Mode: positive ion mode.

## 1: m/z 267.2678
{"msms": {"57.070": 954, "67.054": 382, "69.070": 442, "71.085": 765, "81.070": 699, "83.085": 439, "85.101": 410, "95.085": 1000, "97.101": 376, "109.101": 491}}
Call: Composition C18H35O+; not identified further. Likely class: Fatty Acyls. Confidence 1.00. Retention 0.1 min.
Annotated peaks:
57.070 C4H9+
67.054 C5H7+
69.070 C5H9+
71.085 C5H11+
81.070 C6H9+
83.085 C6H11+
85.101 C6H13+
95.085 C7H11+
97.101 C7H13+
109.101 C8H13+

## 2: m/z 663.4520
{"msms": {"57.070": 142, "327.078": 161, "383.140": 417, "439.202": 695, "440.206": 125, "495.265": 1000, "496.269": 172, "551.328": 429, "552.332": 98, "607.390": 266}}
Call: [M+H]+ of Tris(2,4-di-tert-butylphenyl)phosphate (C42H63O4P); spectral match. CC(C)(C)c1ccc(OP(=O)(Oc2ccc(C(C)(C)C)cc2C(C)(C)C)Oc2ccc(C(C)(C)C)cc2C(C)(C)C)c(C(C)(C)C)c1. Compound class: Organic acids and derivatives > Organic phosphoric acids and derivatives. Retention 0.1 min.
Annotated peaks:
327.078 C18H16O4P+
383.140 C22H24O4P+
439.202 C26H32O4P+
495.265 C30H40O4P+
551.328 C34H48O4P+
607.390 C38H56O4P+ (loss of C4H8)

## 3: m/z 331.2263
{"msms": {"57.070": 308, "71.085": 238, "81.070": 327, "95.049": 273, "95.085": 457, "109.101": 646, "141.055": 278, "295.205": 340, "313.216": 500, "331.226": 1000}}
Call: Composition C21H31O3+; not identified further. Likely class: Prenol lipids. Confidence 1.00. Retention 0.1 min.
Annotated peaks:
57.070 C4H9+
71.085 C5H11+
81.070 C6H9+
95.049 C6H7O+
95.085 C7H11+
109.101 C8H13+
141.055 C7H9O3+
295.205 C21H27O+ (loss of 2 H2O)
313.216 C21H29O2+ (loss of H2O)
331.226 precursor

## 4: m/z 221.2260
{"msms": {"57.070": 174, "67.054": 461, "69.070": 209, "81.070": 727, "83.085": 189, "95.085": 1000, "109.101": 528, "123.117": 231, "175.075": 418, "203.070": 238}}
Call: Composition C16H29+; not identified further. Confidence 0.99. Retention 0.1 min.
Ranked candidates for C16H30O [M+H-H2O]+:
hexadeca-1,3-dien-6-ol, C=CC=CCC(O)CCCCCCCCCC (0.05)
none of these (0.95)
Annotated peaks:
57.070 C4H9+
67.054 C5H7+
69.070 C5H9+
81.070 C6H9+
83.085 C6H11+
95.085 C7H11+
109.101 C8H13+
123.117 C9H15+ (loss of C7H14)

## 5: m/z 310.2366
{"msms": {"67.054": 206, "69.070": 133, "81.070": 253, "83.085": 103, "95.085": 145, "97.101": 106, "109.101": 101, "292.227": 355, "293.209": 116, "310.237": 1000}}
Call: Composition C18H32NO3+; not identified further. Confidence 0.99. Retention 0.1 min.
Annotated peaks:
67.054 C5H7+
69.070 C5H9+
81.070 C6H9+
83.085 C6H11+
95.085 C7H11+
97.101 C7H13+
109.101 C8H13+
292.227 C18H30NO2+ (loss of H2O)
310.237 precursor

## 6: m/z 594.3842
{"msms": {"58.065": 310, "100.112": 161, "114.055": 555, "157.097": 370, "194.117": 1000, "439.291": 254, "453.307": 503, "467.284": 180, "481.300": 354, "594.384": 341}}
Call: Tentative: Destruxin B (C30H51N5O7, [M+H]+), C1(=O)CCNC(=O)C(C)N(C)C(=O)C(C(C)C)N(C)C(=O)C(C(C)CC)NC(=O)C2CCCN2C(=O)C(CC(C)C)O1, or a close isomer. Compound class: Peptidomimetics. Retention 0.1 min.
Annotated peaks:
58.065 C3H8N+
114.055 C5H8NO2+
157.097 C7H13N2O2+
194.117 C11H16NO2+
453.307 C23H41N4O5+
481.300 C24H41N4O6+
594.384 precursor

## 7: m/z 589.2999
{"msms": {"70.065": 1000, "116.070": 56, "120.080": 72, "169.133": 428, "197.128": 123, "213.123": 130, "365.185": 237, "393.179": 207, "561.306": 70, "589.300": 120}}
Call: C33H41N4O6+; most likely C33H40N4O6 as [M+H]+. No structure assigned. Likely class: Peptidomimetics. Confidence 0.98. Retention 0.2 min.
Ranked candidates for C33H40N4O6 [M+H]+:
CC(C)C1NC(=O)C2CCCN2C(=O)C(Cc2ccccc2)NC(=O)C(Cc2ccccc2)OC(=O)C2CCCN2C1=O (in silico) (0.21)
none of these (0.79)
Annotated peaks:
70.065 C4H8N+
116.070 C5H10NO2+
120.080 C8H10N+
169.133 C9H17N2O+
197.128 C10H17N2O2+
213.123 C10H17N2O3+
365.185 C22H25N2O3+
393.179 C23H25N2O4+
561.306 C32H41N4O5+ (loss of CO)
589.300 precursor

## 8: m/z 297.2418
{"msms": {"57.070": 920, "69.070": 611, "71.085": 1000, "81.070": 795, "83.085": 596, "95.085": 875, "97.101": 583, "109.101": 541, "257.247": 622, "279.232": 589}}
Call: Composition C18H33O3+; not identified further. Possibly formed in the source. Confidence 1.00. Retention 0.2 min.
Annotated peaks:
57.070 C4H9+
69.070 C5H9+
71.085 C5H11+
81.070 C6H9+
83.085 C6H11+
95.085 C7H11+
97.101 C7H13+
109.101 C8H13+
279.232 C18H31O2+ (loss of H2O)

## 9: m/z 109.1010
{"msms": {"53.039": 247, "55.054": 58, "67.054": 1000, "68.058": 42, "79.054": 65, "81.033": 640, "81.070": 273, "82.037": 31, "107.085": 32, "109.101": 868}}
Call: Composition C8H13+; not identified further. Possibly formed in the source. Confidence 1.00. Retention 0.2 min.
Annotated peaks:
53.039 C4H5+ (loss of C4H8)
55.054 C4H7+ (loss of C4H6)
67.054 C5H7+ (loss of C3H6)
79.054 C6H7+ (loss of C2H6)
81.070 C6H9+ (loss of C2H4)
109.101 precursor

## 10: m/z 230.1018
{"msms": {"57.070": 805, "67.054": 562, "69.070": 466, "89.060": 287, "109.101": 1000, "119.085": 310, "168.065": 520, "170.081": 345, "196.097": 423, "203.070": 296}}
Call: Composition C10H16NO5+; not identified further. Confidence 0.97. Retention 0.2 min.
Annotated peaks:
57.070 C4H9+
67.054 C5H7+
69.070 C5H9+
89.060 C4H9O2+
109.101 C8H13+
119.085 C9H11+
168.065 C8H10NO3+ (loss of C2H6O2)
170.081 C8H12NO3+ (loss of C2H4O2)

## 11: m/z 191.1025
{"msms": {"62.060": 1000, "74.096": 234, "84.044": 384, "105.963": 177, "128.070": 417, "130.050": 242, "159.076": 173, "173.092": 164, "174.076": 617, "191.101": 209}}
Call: C7H15N2O4+; most likely C7H14N2O4 as [M+H]+. No structure assigned. Likely class: Carboxylic acids and derivatives. Confidence 0.98. Retention 0.3 min.
Ranked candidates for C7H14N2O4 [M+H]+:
n5-(2-hydroxyethyl)-l-glutamine, NC(CCC(=O)NCCO)C(=O)O (0.23)
2-amino-5-(2-aminoethoxy)-5-oxopentanoic acid, NCCOC(=O)CCC(N)C(=O)O (0.09)
none of these (0.68)
Annotated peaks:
62.060 C2H8NO+
74.096 C4H12N+
84.044 C4H6NO+
128.070 C6H10NO2+ (loss of CH5NO2)
130.050 C5H8NO3+ (loss of C2H7NO)
159.076 C6H11N2O3+ (loss of CH4O)
173.092 C7H13N2O3+ (loss of H2O)
174.076 C7H12NO4+ (loss of NH3)
191.101 precursor

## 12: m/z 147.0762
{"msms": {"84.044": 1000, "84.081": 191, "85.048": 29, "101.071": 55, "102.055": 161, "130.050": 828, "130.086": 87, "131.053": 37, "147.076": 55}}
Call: [M+H]+ of Glutamine (C5H10N2O3); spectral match. N=C(O)CCC(N)C(=O)O. Class: Carboxylic acids and derivatives. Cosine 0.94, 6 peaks. Retention 0.3 min.
Annotated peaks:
84.044 C4H6NO+ (loss of CH5NO2)
101.071 C4H9N2O+ (loss of CH2O2)
102.055 C4H8NO2+ (loss of CH3NO)
130.050 C5H8NO3+ (loss of NH3)
147.076 precursor

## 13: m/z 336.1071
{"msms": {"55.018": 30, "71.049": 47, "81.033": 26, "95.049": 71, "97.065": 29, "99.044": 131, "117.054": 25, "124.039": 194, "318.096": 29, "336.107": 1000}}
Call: Composition C16H18NO7+; not identified further. Confidence 0.93. Retention 0.3 min.
Annotated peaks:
55.018 C3H3O+
71.049 C4H7O+
81.033 C5H5O+
95.049 C6H7O+
97.065 C6H9O+
99.044 C5H7O2+
117.054 C5H9O3+
124.039 C6H6NO2+
318.096 C16H16NO6+ (loss of H2O)
336.107 precursor

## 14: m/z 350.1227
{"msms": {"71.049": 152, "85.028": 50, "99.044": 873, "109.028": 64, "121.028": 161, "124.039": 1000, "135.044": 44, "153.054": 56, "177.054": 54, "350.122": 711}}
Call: Composition C17H20NO7+; not identified further. Confidence 0.98. Retention 0.3 min.
Annotated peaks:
71.049 C4H7O+
85.028 C4H5O2+
99.044 C5H7O2+
109.028 C6H5O2+
121.028 C7H5O2+
124.039 C6H6NO2+
135.044 C8H7O2+
153.054 C8H9O3+
177.054 C10H9O3+
350.122 precursor

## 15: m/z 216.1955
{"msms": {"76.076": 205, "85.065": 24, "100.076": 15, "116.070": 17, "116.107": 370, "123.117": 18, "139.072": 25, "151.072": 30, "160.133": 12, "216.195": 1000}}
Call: C12H26NO2+; most likely C12H25NO2 as [M+H]+. No structure assigned. Confidence 0.98. Retention 0.3 min.
Ranked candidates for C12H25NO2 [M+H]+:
1-(2-hydroxypropyl)-2,2,6,6-tetramethylpiperidin-4-ol, CC(O)CN1C(C)(C)CC(O)CC1(C)C (0.30)
1-(3-hydroxypropyl)-2,2,6,6-tetramethylpiperidin-4-ol, CC1(C)CC(O)CC(C)(C)N1CCCO (in silico) (0.08)
1-(2-methoxyethyl)-2,2,6,6-tetramethylpiperidin-4-ol, COCCN1C(C)(C)CC(O)CC1(C)C (0.04)
none of these (0.58)
Annotated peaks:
76.076 C3H10NO+
85.065 C5H9O+
116.070 C5H10NO2+
116.107 C6H14NO+
123.117 C9H15+ (loss of C3H11NO2)
216.195 precursor

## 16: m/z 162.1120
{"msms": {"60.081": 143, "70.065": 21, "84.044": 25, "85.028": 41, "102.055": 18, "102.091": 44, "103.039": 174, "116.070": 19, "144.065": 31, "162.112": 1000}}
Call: Composition C7H16NO3+; not identified further. Confidence 1.00. Retention 0.3 min.
Annotated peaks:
60.081 C3H10N+
70.065 C4H8N+ (loss of C3H8O3)
84.044 C4H6NO+ (loss of C3H10O2)
85.028 C4H5O2+ (loss of C3H11NO)
102.055 C4H8NO2+ (loss of C3H8O)
102.091 C5H12NO+ (loss of C2H4O2)
103.039 C4H7O3+ (loss of C3H9N)
116.070 C5H10NO2+ (loss of C2H6O)
162.112 precursor

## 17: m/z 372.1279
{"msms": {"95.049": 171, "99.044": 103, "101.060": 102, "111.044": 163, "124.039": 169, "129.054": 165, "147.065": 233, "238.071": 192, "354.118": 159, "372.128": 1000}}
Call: Composition C16H22NO9+; not identified further. Confidence 0.91. Retention 0.3 min.
Annotated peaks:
95.049 C6H7O+
99.044 C5H7O2+
101.060 C5H9O2+
111.044 C6H7O2+
124.039 C6H6NO2+
129.054 C6H9O3+
147.065 C6H11O4+
238.071 C11H12NO5+
354.118 C16H20NO8+ (loss of H2O)
372.128 precursor

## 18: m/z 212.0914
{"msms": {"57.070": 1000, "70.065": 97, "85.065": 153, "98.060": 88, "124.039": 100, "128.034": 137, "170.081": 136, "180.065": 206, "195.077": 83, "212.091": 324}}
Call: Composition C10H14NO4+; not identified further. Confidence 1.00. Retention 0.3 min.
Annotated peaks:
57.070 C4H9+
70.065 C4H8N+
85.065 C5H9O+
98.060 C5H8NO+
124.039 C6H6NO2+ (loss of C4H8O2)
128.034 C5H6NO3+ (loss of C5H8O)
170.081 C8H12NO3+ (loss of C2H2O)
180.065 C9H10NO3+ (loss of CH4O)
212.091 precursor

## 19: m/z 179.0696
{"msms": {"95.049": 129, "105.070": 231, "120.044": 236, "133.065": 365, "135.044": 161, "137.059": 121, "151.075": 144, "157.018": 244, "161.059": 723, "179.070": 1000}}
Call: Composition C10H11O3+; not identified further. Confidence 1.00. Retention 0.3 min.
Annotated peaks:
95.049 C6H7O+ (loss of C4H4O2)
105.070 C8H9+ (loss of C2H2O3)
133.065 C9H9O+ (loss of CH2O2)
135.044 C8H7O2+ (loss of C2H4O)
137.059 C8H9O2+ (loss of C2H2O)
151.075 C9H11O2+ (loss of CO)
161.059 C10H9O2+ (loss of H2O)
179.070 precursor

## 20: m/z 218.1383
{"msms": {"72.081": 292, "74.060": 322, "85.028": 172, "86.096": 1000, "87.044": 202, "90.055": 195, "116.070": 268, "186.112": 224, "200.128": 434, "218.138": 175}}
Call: Composition C10H20NO4+; not identified further. Confidence 0.99. Retention 0.4 min.
Annotated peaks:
72.081 C4H10N+
74.060 C3H8NO+
85.028 C4H5O2+
86.096 C5H12N+
87.044 C4H7O2+
90.055 C3H8NO2+
116.070 C5H10NO2+
186.112 C9H16NO3+ (loss of CH4O)
200.128 C10H18NO3+ (loss of H2O)
218.138 precursor

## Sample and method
Sample origin: Alternaria
MS platform: Q Exactive
Method: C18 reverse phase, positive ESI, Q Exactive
Time: 3 weeks
Material: fungal culture extract
Extract: ethyl acetate
Study: Chemical and Genetic Fungal Diversity
Repository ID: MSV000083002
